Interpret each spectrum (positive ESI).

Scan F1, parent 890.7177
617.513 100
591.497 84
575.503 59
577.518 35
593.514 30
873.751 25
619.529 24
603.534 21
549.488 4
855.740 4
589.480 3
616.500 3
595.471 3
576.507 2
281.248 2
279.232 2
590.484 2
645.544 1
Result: Ion formula probably C57H96NO6+. Eluted at 566 s.
Fragment ions: 549.488: C35H65O4+; 575.503: C37H67O4+; 577.518: C37H69O4+; 591.497: C37H67O5+; 593.514: C37H69O5+; 603.534: C39H71O4+; 617.513: C39H69O5+; 619.529: C39H71O5+

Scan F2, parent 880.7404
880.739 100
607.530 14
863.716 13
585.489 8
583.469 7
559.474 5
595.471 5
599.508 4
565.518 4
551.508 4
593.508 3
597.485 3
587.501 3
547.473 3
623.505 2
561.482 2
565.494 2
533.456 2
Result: The ion is C56H98NO6+. Estimated probability 0.98. Eluted at 583 s.
Fragment ions: 533.456: C34H61O4+; 547.473: C35H63O4+; 559.474: C36H63O4+; 565.518: C36H69O4+; 585.489: C38H65O4+; 587.501: C38H67O4+; 595.471: C39H63O4+; 599.508: C39H67O4+; 607.530: C38H71O5+; 623.505: C41H67O4+; 863.716: C56H95O6+ (NH3 lost); 880.739: C56H98NO6+ precursor

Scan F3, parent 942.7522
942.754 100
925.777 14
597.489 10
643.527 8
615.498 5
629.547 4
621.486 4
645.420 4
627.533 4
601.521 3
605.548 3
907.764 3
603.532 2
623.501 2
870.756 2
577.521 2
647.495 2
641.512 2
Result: Level 3: TG 58:11 | C61H96O6 | [M+NH4]+. Eluted at 583 s.
Fragment ions: 577.521: C37H69O4+; 597.489: C39H65O4+; 601.521: C39H69O4+; 605.548: C39H73O4+; 615.498: C39H67O5+; 621.486: C41H65O4+; 623.501: C41H67O4+; 627.533: C41H71O4+; 641.512: C41H69O5+; 643.527: C41H71O5+; 645.420: C41H57O6+; 647.495: C42H65NO4+•; 942.754: C61H100NO6+ precursor

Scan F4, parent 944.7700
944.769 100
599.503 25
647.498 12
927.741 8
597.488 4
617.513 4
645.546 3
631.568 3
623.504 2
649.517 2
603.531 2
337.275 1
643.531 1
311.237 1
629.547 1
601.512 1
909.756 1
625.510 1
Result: Ion formula probably C61H102NO6+. Eluted at 589 s.
Fragment ions: 337.275: C21H37O3+; 597.488: C39H65O4+; 599.503: C39H67O4+; 617.513: C39H69O5+; 623.504: C41H67O4+; 631.568: C41H75O4+; 643.531: C41H71O5+; 645.546: C41H73O5+; 649.517: C43H69O4+; 927.741: C61H99O6+ (NH3 lost); 944.769: C61H102NO6+ precursor

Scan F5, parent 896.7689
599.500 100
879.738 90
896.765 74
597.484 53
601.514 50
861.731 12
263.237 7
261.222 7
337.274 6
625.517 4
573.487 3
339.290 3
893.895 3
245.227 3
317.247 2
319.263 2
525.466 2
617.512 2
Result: The ion is best explained as C57H102NO6+. Eluted at 598 s.
Fragment ions: 261.222: C18H29O+; 263.237: C18H31O+; 337.274: C21H37O3+; 861.731: C57H97O5+ (H2O + NH3 lost); 896.765: C57H102NO6+ precursor

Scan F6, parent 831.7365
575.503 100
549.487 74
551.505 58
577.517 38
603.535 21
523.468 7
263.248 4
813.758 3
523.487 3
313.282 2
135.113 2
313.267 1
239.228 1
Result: Likely formula C53H98O6 ([M+H]+, ion C53H99O6+). Estimated probability 0.97. Eluted at 617 s.
Fragment ions: 549.487: C35H65O4+; 551.505: C35H67O4+; 575.503: C37H67O4+; 577.517: C37H69O4+; 603.535: C39H71O4+

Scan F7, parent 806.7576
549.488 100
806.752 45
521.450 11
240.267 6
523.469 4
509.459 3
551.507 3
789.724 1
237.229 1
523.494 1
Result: Ion formula probably C51H100NO5+. Eluted at 638 s.
Fragment ions: 549.488: C35H65O4+; 806.752: C51H100NO5+ precursor

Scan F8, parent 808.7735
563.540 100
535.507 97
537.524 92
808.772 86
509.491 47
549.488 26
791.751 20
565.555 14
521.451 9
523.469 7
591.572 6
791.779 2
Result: Likely formula C51H98O5 ([M+NH4]+, ion C51H102NO5+). Likely class: Glycerolipids. Estimated probability 1.00. Eluted at 640 s.
Fragment ions: 535.507: C35H67O3+; 537.524: C35H69O3+; 563.540: C37H71O3+; 565.555: C37H73O3+; 591.572: C39H75O3+; 791.751: C51H99O5+ (NH3 lost); 808.772: C51H102NO5+ precursor

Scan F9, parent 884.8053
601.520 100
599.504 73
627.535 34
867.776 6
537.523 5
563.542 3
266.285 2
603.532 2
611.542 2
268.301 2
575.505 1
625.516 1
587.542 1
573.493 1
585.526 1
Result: Likely formula C57H102O5 ([M+NH4]+, ion C57H106NO5+). Estimated probability 0.95. Eluted at 641 s.
Fragment ions: 537.523: C35H69O3+; 599.504: C39H67O4+; 601.520: C39H69O4+; 627.535: C41H71O4+

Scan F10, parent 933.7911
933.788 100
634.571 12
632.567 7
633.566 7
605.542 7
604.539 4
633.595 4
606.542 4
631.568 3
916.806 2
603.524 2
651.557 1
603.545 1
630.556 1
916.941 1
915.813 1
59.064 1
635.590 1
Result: Ion formula probably C59H106NaO6+. Eluted at 642 s.
Fragment ions: 606.542: C42H70O2+•; 633.566: C44H73O2+; 933.788: C59H106NaO6+ precursor

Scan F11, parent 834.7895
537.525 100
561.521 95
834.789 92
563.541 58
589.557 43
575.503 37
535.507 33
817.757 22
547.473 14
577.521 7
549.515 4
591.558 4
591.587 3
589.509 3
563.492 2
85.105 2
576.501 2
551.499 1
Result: Likely formula C53H100O5 ([M+NH4]+, ion C53H104NO5+). Likely class: Glycerolipids. Estimated probability 0.99. Eluted at 643 s.
Fragment ions: 535.507: C35H67O3+; 537.525: C35H69O3+; 563.541: C37H71O3+; 577.521: C37H69O4+; 589.557: C39H73O3+; 834.789: C53H104NO5+ precursor

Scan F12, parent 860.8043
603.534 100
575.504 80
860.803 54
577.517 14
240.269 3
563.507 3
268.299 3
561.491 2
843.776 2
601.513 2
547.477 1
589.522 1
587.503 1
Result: Likely formula C55H102O5 ([M+NH4]+, ion C55H106NO5+). Estimated probability 0.97. Eluted at 654 s.
Fragment ions: 575.504: C37H67O4+; 603.534: C39H71O4+; 860.803: C55H106NO5+ precursor

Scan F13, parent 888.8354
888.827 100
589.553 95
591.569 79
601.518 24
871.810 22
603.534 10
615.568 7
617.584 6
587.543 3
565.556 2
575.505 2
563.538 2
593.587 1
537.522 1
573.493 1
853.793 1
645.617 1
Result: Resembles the [M+NH4]+ spectrum of TG 54:3 (m/z 902.8171); the precursor differs by +H2 -O. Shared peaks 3, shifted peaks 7. Formula C57H106O5, [M+NH4]+. The link is tentative. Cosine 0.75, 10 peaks. Eluted at 659 s.
Fragment ions: 563.538: C37H71O3+; 575.505: C37H67O4+; 589.553: C39H73O3+; 591.569: C39H75O3+; 603.534: C39H71O4+

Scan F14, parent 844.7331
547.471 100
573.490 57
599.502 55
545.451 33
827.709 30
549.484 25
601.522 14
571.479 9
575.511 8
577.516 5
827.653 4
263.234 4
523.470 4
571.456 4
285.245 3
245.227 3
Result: The ion is C51H99NNaO6+. Another ion of the same compound would help confirm this. Estimated probability 0.92. Eluted at 666 s.
Fragment ions: 263.234: C16H32NaO+; 549.484: C33H66NaO4+; 573.490: C35H66NaO4+; 577.516: C35H70NaO4+; 599.502: C37H68NaO4+; 827.709: C51H96NaO6+ (NH3 lost)

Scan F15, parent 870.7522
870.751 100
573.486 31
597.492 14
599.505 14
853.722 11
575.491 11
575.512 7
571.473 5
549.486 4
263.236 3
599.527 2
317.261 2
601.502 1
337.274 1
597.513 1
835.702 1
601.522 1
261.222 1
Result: The ion is C55H100NO6+. Estimated probability 1.00. Eluted at 674 s.
Fragment ions: 263.236: C18H31O+; 549.486: C35H65O4+; 571.473: C37H63O4+; 573.486: C37H65O4+; 575.491: C36H65NO4+•; 597.492: C39H65O4+; 599.505: C39H67O4+; 599.527: C36H71O6+; 870.751: C55H100NO6+ precursor

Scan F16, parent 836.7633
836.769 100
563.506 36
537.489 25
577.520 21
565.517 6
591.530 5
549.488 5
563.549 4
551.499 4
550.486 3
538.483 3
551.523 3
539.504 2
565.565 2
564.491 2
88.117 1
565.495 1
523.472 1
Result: Likely formula C52H98O6 ([M+NH4]+, ion C52H102NO6+). Estimated probability 0.97. Eluted at 684 s.
Fragment ions: 537.489: C34H65O4+; 538.483: C33H64NO4+; 539.504: C34H67O4+; 549.488: C35H65O4+; 550.486: C34H64NO4+; 563.506: C36H67O4+; 565.517: C36H69O4+; 577.520: C37H69O4+; 836.769: C52H102NO6+ precursor

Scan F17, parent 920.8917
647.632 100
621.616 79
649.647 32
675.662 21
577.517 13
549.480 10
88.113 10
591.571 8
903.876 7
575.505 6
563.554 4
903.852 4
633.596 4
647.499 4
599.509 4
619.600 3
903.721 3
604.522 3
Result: Ion formula probably C59H118NO5+. Eluted at 702 s.
Fragment ions: 591.571: C39H75O3+; 621.616: C41H81O3+; 647.632: C43H83O3+; 649.647: C43H85O3+; 903.876: C59H115O5+ (NH3 lost)

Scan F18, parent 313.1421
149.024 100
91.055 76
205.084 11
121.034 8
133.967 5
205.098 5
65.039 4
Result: [M+H]+ of C19H20O4: Benzyl butyl phthalate, CCCCOC(=O)c1ccccc1C(=O)OCc1ccccc1, or an isomer much like it. Estimated probability 0.96. Eluted at 707 s.
Ranked candidates for C19H20O4 [M+H]+: Benzyl butyl phthalate, CCCCOC(=O)c1ccccc1C(=O)OCc1ccccc1: 0.42; none of these: 0.58
Fragment ions: 91.055: C7H7+; 149.024: C8H5O3+ (C11H16O lost)

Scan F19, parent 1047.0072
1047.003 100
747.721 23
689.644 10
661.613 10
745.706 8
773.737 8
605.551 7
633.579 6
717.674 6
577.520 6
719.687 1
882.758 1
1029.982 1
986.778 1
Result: Ion formula probably C67H132NO6+. Eluted at 748 s.
Fragment ions: 577.520: C37H69O4+; 605.551: C39H73O4+; 661.613: C43H81O4+; 689.644: C45H85O4+; 717.674: C47H89O4+; 745.706: C49H93O4+; 747.721: C49H95O4+; 773.737: C51H97O4+; 1047.003: C67H132NO6+ precursor

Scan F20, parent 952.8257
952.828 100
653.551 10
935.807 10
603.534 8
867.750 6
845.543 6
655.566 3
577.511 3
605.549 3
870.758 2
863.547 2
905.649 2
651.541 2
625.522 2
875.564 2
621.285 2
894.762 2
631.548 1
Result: Formula only (level 4): ion C61H110NO6+; adduct uncertain. Eluted at 791 s.
Fragment ions: 577.511: C36H67NO4+•; 603.534: C39H71O4+; 605.549: C39H73O4+; 625.522: C41H69O4+; 651.541: C39H73NO6+•; 653.551: C43H73O4+; 655.566: C43H75O4+; 867.750: C56H99O6+ (C5H11N lost); 870.758: C55H100NO6+ (C6H10 lost); 894.762: C57H100NO6+ (C4H10 lost); 935.807: C61H107O6+ (NH3 lost); 952.828: C61H110NO6+ precursor

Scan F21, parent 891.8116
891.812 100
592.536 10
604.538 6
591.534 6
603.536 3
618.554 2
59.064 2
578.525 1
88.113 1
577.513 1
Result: Formula only (level 4): C55H103NO6, [M+NH4]+. Eluted at 1004 s.
Fragment ions: 88.113: C5H14N+; 603.536: C39H71O4+; 891.812: C55H107N2O6+ precursor

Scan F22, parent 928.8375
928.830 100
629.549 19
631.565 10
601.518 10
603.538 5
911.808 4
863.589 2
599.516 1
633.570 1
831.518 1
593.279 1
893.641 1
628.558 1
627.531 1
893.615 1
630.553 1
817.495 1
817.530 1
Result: Likely formula C59H106O6 ([M+NH4]+, ion C59H110NO6+). Estimated probability 0.96. Eluted at 1007 s.
Fragment ions: 601.518: C39H69O4+; 603.538: C39H71O4+; 629.549: C41H73O4+; 631.565: C41H75O4+; 911.808: C59H107O6+ (NH3 lost); 928.830: C59H110NO6+ precursor

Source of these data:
Run type: pooled QC
Method: positive ion mode
Study: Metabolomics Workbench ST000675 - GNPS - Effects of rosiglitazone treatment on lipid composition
